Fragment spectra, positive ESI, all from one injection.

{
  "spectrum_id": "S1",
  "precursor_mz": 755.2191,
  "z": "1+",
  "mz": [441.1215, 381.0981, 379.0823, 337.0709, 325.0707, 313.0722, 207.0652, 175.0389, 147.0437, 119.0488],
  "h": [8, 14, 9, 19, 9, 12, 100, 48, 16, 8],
  "annotation": ["C16H25O14+", "", "", "C19H13O6+", "C18H13O6+", "", "C11H11O4+", "C10H7O3+", "C9H7O2+", "C8H7O+"]
}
Ion C37H39O17+, likely [M+H]+ of C37H38O17; structure open. Likely class: Flavonoids. Estimated probability 0.94. Retention time: 369 s.

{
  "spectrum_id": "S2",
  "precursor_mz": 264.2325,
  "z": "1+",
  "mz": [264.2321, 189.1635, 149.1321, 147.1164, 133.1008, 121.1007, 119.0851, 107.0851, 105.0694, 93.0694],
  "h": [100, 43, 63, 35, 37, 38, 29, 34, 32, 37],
  "annotation": ["precursor", "C14H21+ (loss of C3H9NO)", "C11H17+ (loss of C6H13NO)", "C11H15+ (loss of C6H15NO)", "C10H13+ (loss of C7H17NO)", "C9H13+ (loss of C8H17NO)", "C9H11+ (loss of C8H19NO)", "C8H11+ (loss of C9H19NO)", "C8H9+ (loss of C9H21NO)", "C7H9+ (loss of C10H21NO)"]
}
Ion C17H30NO+, likely [M+H]+ of C17H29NO; structure open. Estimated probability 0.77. Retention time: 372 s.

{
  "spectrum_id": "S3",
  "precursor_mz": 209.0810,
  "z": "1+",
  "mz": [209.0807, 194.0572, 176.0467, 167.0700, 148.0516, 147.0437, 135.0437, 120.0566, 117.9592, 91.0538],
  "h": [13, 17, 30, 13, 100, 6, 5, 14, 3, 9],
  "annotation": ["precursor", "C10H10O4+•", "C10H8O3+•", "C9H11O3+ (loss of C2H2O)", "C9H8O2+•", "C9H7O2+ (loss of C2H6O2)", "C8H7O2+ (loss of C3H6O2)", "C8H8O+•", "", "C7H7+ (loss of C4H6O4)"]
}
The ion is C11H13O4+. Likely class: Indanes. Estimated probability 1.00. Retention time: 380 s.

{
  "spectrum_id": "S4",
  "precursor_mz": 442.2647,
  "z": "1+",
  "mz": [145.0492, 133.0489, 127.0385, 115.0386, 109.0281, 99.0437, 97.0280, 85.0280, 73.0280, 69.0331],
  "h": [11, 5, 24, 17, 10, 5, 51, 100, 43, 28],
  "annotation": ["C6H9O4+", "C5H9O4+", "C6H7O3+", "C5H7O3+", "C6H5O2+", "C5H7O2+", "C5H5O2+", "C4H5O2+", "C3H5O2+", "C4H5O+"]
}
[M+NH4]+ of 2-octoxy-6-[[(2S,3R,4S,5R)-3,4,5-trihydroxyoxan-2-yl]oxymethyl]oxane-3,4,5-triol (C19H36O10); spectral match. C(C)CCCCCCOC1OC(COC2OCC(O)C(O)C2O)C(O)C(O)C1O A positional isomer or stereoisomer could give the same spectrum. Belongs to Lipids and lipid-like molecules / Fatty Acyls. Retention time: 381 s.

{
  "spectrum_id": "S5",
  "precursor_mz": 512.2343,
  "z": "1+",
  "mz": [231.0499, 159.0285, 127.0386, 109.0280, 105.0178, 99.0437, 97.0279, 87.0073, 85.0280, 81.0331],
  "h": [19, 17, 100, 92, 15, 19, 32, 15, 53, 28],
  "annotation": ["C9H11O7+", "C6H7O5+", "C6H7O3+", "C6H5O2+", "C3H5O4+", "C5H7O2+", "C5H5O2+", "C3H3O3+", "C4H5O2+", "C5H5O+"]
}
Ion C21H38NO13+, likely [M+NH4]+ of C21H34O13; structure open. Estimated probability 0.99. Retention time: 384 s.

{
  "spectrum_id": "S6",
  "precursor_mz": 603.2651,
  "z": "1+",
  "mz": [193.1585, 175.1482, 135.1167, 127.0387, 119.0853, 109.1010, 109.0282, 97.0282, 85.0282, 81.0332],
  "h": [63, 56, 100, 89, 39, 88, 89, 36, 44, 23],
  "annotation": ["C13H21O+", "C13H19+", "C10H15+", "C6H7O3+", "C9H11+", "C8H13+", "C6H5O2+", "C5H5O2+", "C4H5O2+", "C5H5O+"]
}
The ion is C28H43O14+. Estimated probability 0.95. Retention time: 388 s.

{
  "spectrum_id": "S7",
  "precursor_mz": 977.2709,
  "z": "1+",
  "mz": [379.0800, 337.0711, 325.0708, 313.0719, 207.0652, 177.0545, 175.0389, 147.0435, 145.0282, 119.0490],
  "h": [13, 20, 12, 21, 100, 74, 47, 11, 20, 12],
  "annotation": ["C21H15O7+", "C19H13O6+", "C18H13O6+", "", "C11H11O4+", "C10H9O3+", "C10H7O3+", "C9H7O2+", "C9H5O2+", "C8H7O+"]
}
The ion is C48H49O22+. Likely class: Flavonoids. Estimated probability 0.94. Retention time: 388 s.

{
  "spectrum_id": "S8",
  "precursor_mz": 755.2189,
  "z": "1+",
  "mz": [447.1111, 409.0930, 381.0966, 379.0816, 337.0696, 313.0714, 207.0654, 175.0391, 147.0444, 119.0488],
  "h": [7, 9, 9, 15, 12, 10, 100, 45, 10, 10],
  "annotation": ["C18H23O13+", "", "C21H17O7+", "C21H15O7+", "C19H13O6+", "", "C11H11O4+", "C10H7O3+", "C9H7O2+", "C8H7O+"]
}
Ion C37H39O17+, likely [M+H]+ of C37H38O17; structure open. Likely class: Flavonoids. Estimated probability 0.97. Retention time: 392 s.

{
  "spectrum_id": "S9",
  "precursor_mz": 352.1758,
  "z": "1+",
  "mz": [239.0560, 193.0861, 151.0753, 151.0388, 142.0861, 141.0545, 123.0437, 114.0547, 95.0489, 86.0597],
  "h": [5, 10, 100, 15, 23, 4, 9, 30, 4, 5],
  "annotation": ["", "C11H13O3+ (loss of C7H13NO3)", "C9H11O2+", "C8H7O3+", "C7H12NO2+", "", "C7H7O2+", "C5H8NO2+", "C6H7O+", "C4H8NO+"]
}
Ion C18H26NO6+, likely [M+H]+ of C18H25NO6; structure open. Estimated probability 0.94. Retention time: 395 s.

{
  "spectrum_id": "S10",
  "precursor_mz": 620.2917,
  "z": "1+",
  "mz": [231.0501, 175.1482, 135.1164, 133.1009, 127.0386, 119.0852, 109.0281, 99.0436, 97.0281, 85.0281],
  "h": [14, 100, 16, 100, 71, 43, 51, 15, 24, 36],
  "annotation": ["C9H11O7+", "C13H19+", "C10H15+", "C10H13+", "C6H7O3+", "C9H11+", "C6H5O2+", "C5H7O2+", "C5H5O2+", "C4H5O2+"]
}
Ion C28H46NO14+, likely [M+NH4]+ of C28H42O14; structure open. Estimated probability 0.99. Retention time: 399 s.

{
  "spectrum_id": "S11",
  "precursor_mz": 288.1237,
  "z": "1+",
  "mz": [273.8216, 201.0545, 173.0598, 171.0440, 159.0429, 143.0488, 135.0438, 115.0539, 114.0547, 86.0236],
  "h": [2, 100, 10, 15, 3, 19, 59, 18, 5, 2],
  "annotation": ["", "C12H9O3+ (loss of C4H9NO)", "C11H9O2+ (loss of C5H9NO2)", "C11H7O2+ (loss of C5H11NO2)", "", "C10H7O+ (loss of C6H11NO3)", "C8H7O2+ (loss of C8H11NO2)", "C9H7+ (loss of C7H11NO4)", "C5H8NO2+ (loss of C11H10O2)", ""]
}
The ion is C16H18NO4+. Likely class: Benzodioxoles. Estimated probability 1.00. Retention time: 403 s.

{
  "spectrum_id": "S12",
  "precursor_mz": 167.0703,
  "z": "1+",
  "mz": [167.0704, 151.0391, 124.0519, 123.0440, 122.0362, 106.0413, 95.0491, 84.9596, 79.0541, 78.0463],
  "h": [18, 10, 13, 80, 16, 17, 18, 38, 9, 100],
  "annotation": ["precursor", "C8H7O3+ (loss of CH4)", "C7H8O2+•", "C7H7O2+ (loss of C2H4O)", "C7H6O2+•", "C7H6O+•", "C6H7O+ (loss of C3H4O2)", "", "C6H7+ (loss of C3H4O3)", "C6H6+•"]
}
The ion is C9H11O3+. May be an in-source fragment. Estimated probability 0.99. Retention time: 408 s.

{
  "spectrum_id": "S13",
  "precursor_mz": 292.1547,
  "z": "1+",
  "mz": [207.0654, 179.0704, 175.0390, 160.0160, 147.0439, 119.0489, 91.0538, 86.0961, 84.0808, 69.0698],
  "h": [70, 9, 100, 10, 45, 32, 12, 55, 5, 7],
  "annotation": ["C11H11O4+ (loss of C5H11N)", "C10H11O3+ (loss of C6H11NO)", "C10H7O3+ (loss of C6H15NO)", "", "C9H7O2+ (loss of C7H15NO2)", "C8H7O+ (loss of C8H15NO3)", "C7H7+", "C5H12N+", "C5H10N+", "C5H9+"]
}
The ion is C16H22NO4+. Likely class: Cinnamic acids and derivatives. Estimated probability 1.00. Retention time: 410 s.

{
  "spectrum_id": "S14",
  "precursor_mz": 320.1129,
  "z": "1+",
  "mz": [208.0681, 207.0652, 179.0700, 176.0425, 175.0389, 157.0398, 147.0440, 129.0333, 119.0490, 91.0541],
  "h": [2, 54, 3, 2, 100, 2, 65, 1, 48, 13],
  "annotation": ["", "C11H11O4+ (loss of C5H7NO2)", "", "", "C10H7O3+ (loss of C6H11NO3)", "", "C9H7O2+ (loss of C7H11NO4)", "", "C8H7O+", "C7H7+"]
}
The ion is C16H18NO6+. Estimated probability 1.00. Retention time: 413 s.

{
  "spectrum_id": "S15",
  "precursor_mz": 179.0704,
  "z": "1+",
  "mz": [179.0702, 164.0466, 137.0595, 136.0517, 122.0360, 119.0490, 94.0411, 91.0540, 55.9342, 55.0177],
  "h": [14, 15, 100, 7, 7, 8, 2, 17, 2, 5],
  "annotation": ["precursor", "C9H8O3+•", "C8H9O2+ (loss of C2H2O)", "", "", "C8H7O+ (loss of C2H4O2)", "", "C7H7+ (loss of C3H4O3)", "", "C3H3O+ (loss of C7H8O2)"]
}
The ion is C10H11O3+. Likely class: Indanes. Estimated probability 1.00. Retention time: 416 s.

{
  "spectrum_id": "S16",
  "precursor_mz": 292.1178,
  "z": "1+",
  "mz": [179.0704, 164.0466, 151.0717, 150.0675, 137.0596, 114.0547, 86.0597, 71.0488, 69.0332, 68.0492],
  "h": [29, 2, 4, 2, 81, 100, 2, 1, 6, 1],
  "annotation": ["C10H11O3+ (loss of C5H7NO2)", "", "", "", "C8H9O2+ (loss of C7H9NO3)", "C5H8NO2+ (loss of C10H10O3)", "", "", "C4H5O+", ""]
}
Ion C15H18NO5+, likely [M+H]+ of C15H17NO5; structure open. Likely class: Phenols. Estimated probability 0.88. Retention time: 416 s.
Chance of each structure for C15H17NO5 [M+H]+: COc1cc(CCC(=O)N2CCC3OC3C2=O)ccc1O: 0.22; COc1ccc(CCC(=O)N2CCC3OC3C2=O)cc1O (in silico): 0.04; none of these: 0.74

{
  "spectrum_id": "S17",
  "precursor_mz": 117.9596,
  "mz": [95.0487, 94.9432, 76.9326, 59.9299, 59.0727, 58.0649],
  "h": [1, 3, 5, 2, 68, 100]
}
Unknown. Retention time: 419 s.

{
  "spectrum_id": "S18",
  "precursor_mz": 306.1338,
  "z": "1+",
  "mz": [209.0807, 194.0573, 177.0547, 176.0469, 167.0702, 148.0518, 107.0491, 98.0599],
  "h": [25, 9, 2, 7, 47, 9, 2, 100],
  "annotation": ["C11H13O4+ (loss of C5H7NO)", "", "", "", "C9H11O3+ (loss of C7H9NO2)", "", "", "C5H8NO+"]
}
The ion is C16H20NO5+. Estimated probability 1.00. Retention time: 420 s.

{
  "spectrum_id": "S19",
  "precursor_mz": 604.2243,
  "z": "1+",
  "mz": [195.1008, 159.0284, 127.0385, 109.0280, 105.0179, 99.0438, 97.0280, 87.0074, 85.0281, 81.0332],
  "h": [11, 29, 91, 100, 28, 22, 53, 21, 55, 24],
  "annotation": ["C11H15O3+", "C6H7O5+", "C6H7O3+", "C6H5O2+", "C3H5O4+", "C5H7O2+", "C5H5O2+", "C3H3O3+", "C4H5O2+", "C5H5O+"]
}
Ion C26H38NO15+, likely [M+NH4]+ of C26H34O15; structure open. Estimated probability 0.98. Retention time: 426 s.

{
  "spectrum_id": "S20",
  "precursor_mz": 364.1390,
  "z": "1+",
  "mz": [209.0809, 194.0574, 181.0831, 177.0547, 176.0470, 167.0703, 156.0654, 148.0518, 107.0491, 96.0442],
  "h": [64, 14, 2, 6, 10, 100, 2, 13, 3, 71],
  "annotation": ["C11H13O4+ (loss of C7H9NO3)", "C10H10O4+•", "", "C10H9O3+ (loss of C8H13NO4)", "C10H8O3+•", "C9H11O3+ (loss of C9H11NO4)", "", "C9H8O2+•", "", "C5H6NO+"]
}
The ion is best explained as C18H22NO7+. Retention time: 429 s.

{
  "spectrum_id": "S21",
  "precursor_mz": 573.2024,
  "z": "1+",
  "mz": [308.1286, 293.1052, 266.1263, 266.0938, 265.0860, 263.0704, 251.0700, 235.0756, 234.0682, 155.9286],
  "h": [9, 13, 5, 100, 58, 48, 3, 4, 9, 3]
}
Not annotated. Retention time: 440 s.

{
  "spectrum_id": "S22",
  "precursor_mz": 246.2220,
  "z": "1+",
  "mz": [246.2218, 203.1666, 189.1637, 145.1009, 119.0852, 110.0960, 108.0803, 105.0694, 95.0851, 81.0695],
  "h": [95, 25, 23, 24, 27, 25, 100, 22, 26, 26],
  "annotation": ["precursor", "C14H21N+•", "C14H21+ (loss of C3H7N)", "C11H13+ (loss of C6H15N)", "C9H11+ (loss of C8H17N)", "C7H12N+ (loss of C10H16)", "C7H10N+ (loss of C10H18)", "C8H9+ (loss of C9H19N)", "C7H11+ (loss of C10H17N)", "C6H9+ (loss of C11H19N)"]
}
The ion is C17H28N+. Estimated probability 0.99. Retention time: 441 s.

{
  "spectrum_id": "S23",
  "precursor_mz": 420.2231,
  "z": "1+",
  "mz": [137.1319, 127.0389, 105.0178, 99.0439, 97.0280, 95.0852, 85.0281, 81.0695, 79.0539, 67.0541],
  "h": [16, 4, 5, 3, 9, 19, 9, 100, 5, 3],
  "annotation": ["C10H17+", "", "C3H5O4+", "", "C5H5O2+", "C7H11+", "C4H5O2+", "C6H9+", "C6H7+", ""]
}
Ion C19H34NO9+, likely [M+NH4]+ of C19H30O9; structure open. Estimated probability 0.97. Retention time: 444 s.
Chance of each structure for C19H30O9 [M+NH4]+: C=CC(C)(CCC=C(C)C)OC1OC(COC(=O)CC(=O)O)C(O)C(O)C1O: 0.44; CC(C)=CCCC(C)=CCOC1OC(COC(=O)CC(=O)O)C(O)C(O)C1O: 0.33; none of these: 0.23

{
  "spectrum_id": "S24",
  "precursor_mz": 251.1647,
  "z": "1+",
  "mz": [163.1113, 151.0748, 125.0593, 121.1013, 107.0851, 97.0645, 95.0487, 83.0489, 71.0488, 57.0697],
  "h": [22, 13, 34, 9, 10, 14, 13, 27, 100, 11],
  "annotation": ["", "C9H11O2+ (loss of C6H12O)", "C7H9O2+ (loss of C8H14O)", "C9H13+ (loss of C6H10O3)", "C8H11+ (loss of C7H12O3)", "C6H9O+ (loss of C9H14O2)", "C6H7O+ (loss of C9H16O2)", "C5H7O+ (loss of C10H16O2)", "C4H7O+ (loss of C11H16O2)", "C4H9+ (loss of C11H14O3)"]
}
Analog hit: BHT-OH | CC1(O)C=C(C(C)(C)C)C(=O)C(C(C)(C)C)=C1 | [M+H]+ | delta +13.9793 | +O -H2. Likely C15H22O3, observed as [M+H]+. The scaffold is a hypothesis. Retention time: 448 s.

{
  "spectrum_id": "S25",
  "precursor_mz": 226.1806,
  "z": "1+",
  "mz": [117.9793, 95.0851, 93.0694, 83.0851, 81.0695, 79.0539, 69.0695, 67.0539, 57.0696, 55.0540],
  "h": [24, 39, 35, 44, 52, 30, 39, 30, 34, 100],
  "annotation": ["", "C7H11+ (loss of C6H13NO2)", "C7H9+ (loss of C6H15NO2)", "C6H11+ (loss of C7H13NO2)", "C6H9+ (loss of C7H15NO2)", "C6H7+ (loss of C7H17NO2)", "C5H9+ (loss of C8H15NO2)", "C5H7+ (loss of C8H17NO2)", "C4H9+ (loss of C9H15NO2)", "C4H7+ (loss of C9H17NO2)"]
}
The ion is C13H24NO2+. Estimated probability 1.00. Retention time: 451 s.

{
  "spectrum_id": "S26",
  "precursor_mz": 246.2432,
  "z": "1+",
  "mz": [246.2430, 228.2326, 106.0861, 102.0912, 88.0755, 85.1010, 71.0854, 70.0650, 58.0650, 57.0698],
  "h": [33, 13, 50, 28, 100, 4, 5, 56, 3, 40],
  "annotation": ["precursor", "", "", "", "", "", "C5H11+ (loss of C9H21NO2)", "", "", "C4H9+ (loss of C10H23NO2)"]
}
The ion is C14H32NO2+. Estimated probability 1.00. Retention time: 452 s.

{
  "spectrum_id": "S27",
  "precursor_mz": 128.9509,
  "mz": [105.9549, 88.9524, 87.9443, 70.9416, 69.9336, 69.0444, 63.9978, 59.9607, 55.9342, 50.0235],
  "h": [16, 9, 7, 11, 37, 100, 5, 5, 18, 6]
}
Unassigned. Retention time: 458 s.

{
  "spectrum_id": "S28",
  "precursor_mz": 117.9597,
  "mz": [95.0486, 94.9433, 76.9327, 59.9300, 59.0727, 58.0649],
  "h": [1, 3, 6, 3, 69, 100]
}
Not annotated. Retention time: 463 s.

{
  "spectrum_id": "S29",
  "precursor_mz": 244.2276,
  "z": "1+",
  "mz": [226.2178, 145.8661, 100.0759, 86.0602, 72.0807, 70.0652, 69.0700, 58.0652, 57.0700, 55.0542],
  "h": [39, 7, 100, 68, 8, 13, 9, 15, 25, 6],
  "annotation": ["", "", "C5H10NO+ (loss of C9H20O)", "C4H8NO+ (loss of C10H22O)", "C4H10N+ (loss of C10H20O2)", "C4H8N+ (loss of C10H22O2)", "C5H9+ (loss of C9H21NO2)", "C3H8N+ (loss of C11H22O2)", "C4H9+ (loss of C10H21NO2)", "C4H7+ (loss of C10H23NO2)"]
}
Ion C14H30NO2+, likely [M+H]+ of C14H29NO2; structure open. Estimated probability 0.96. Retention time: 467 s.

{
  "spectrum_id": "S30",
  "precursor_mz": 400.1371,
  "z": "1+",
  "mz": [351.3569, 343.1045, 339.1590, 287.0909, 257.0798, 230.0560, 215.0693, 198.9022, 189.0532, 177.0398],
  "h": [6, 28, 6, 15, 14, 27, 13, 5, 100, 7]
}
No annotation. Retention time: 474 s.

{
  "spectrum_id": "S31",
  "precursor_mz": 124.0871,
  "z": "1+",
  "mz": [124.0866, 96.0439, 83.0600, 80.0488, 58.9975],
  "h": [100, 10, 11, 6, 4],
  "annotation": ["precursor", "", "C4H7N2+ (loss of C2H3N)", "C5H6N+ (loss of CH4N2)", ""]
}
The ion is C6H10N3+. Estimated probability 0.99. Retention time: 480 s.

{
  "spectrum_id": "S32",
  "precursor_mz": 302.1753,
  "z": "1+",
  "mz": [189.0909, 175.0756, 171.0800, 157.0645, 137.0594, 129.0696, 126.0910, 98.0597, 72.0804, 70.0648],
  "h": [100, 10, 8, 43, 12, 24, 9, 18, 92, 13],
  "annotation": ["C12H13O2+ (loss of C6H11NO)", "C11H11O2+ (loss of C7H13NO)", "C12H11O+ (loss of C6H13NO2)", "C11H9O+ (loss of C7H15NO2)", "C8H9O2+ (loss of C10H15NO)", "C10H9+ (loss of C8H15NO3)", "C7H12NO+ (loss of C11H12O2)", "C5H8NO+", "C4H10N+", "C4H8N+"]
}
The ion is C18H24NO3+. Estimated probability 1.00. Retention time: 483 s.

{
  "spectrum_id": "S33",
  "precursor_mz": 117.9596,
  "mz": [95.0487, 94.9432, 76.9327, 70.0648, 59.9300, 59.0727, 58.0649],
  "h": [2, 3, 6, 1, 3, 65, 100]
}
Not annotated. Retention time: 484 s.

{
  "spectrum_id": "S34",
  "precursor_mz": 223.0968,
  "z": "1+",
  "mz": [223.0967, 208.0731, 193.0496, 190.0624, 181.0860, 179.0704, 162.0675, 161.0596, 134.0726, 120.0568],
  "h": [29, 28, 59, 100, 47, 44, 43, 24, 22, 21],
  "annotation": ["precursor", "C11H12O4+•", "C10H9O4+ (loss of C2H6)", "C11H10O3+•", "C10H13O3+ (loss of C2H2O)", "C10H11O3+ (loss of C2H4O)", "C10H10O2+•", "C10H9O2+ (loss of C2H6O2)", "C9H10O+•", "C8H8O+•"]
}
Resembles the [M+H]+ spectrum of 6,7,8-trimethoxychromen-2-one (COc1cc2ccc(=O)oc2c(OC)c1OC, m/z 237.0757); the precursor differs by +H2 -O. Likely C12H14O4, observed as [M+H]+. Suggests a carbonyl reduced to CH2. Treat the relationship as a lead only. Retention time: 485 s.

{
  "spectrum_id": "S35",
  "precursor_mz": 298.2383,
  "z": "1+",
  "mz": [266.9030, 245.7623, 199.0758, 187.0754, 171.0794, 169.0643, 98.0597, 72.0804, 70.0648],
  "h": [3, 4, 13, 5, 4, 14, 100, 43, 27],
  "annotation": ["", "", "", "", "", "", "C5H8NO+", "C4H10N+", "C4H8N+"]
}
The ion is C17H32NO3+. Estimated probability 1.00. Retention time: 486 s.

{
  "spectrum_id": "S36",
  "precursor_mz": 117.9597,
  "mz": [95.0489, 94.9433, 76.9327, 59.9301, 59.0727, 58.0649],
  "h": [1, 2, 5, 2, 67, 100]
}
Not annotated. Retention time: 489 s.

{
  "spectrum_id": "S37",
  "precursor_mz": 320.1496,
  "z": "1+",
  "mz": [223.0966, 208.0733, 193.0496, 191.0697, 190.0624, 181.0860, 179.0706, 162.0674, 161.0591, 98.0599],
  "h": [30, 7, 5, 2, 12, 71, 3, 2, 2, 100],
  "annotation": ["C12H15O4+ (loss of C5H7NO)", "", "C10H9O4+ (loss of C7H13NO)", "", "C11H10O3+•", "C10H13O3+ (loss of C7H9NO2)", "", "", "", "C5H8NO+"]
}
Ion C17H22NO5+, likely [M+H]+ of C17H21NO5; structure open. Likely class: Phenol ethers. Estimated probability 0.99. Retention time: 491 s.
Chance of each structure for C17H21NO5 [M+H]+: Dihydropiplartine, COc1cc(CCC(=O)N2CCC=CC2=O)cc(OC)c1OC: 0.22; COc1cc(CCC(=O)N2C=CC(=O)CC2)cc(OC)c1OC: 0.08; none of these: 0.70

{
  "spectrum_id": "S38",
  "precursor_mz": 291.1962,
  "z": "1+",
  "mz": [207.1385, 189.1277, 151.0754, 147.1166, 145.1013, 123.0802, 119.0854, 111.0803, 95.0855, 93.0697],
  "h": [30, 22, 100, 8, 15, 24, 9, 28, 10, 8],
  "annotation": ["", "C13H17O+ (loss of C5H10O2)", "C9H11O2+ (loss of C9H16O)", "C11H15+ (loss of C7H12O3)", "C11H13+ (loss of C7H14O3)", "C8H11O+ (loss of C10H16O2)", "C9H11+ (loss of C9H16O3)", "C7H11O+ (loss of C11H16O2)", "C7H11+ (loss of C11H16O3)", "C7H9+ (loss of C11H18O3)"]
}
The ion is C18H27O3+. Estimated probability 0.97. Retention time: 494 s.

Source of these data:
Sample origin: Piper arboreum
Study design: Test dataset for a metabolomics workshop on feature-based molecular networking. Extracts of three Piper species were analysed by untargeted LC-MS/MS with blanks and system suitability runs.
Method: Orbitrap ID-X, LC-MS/MS
Data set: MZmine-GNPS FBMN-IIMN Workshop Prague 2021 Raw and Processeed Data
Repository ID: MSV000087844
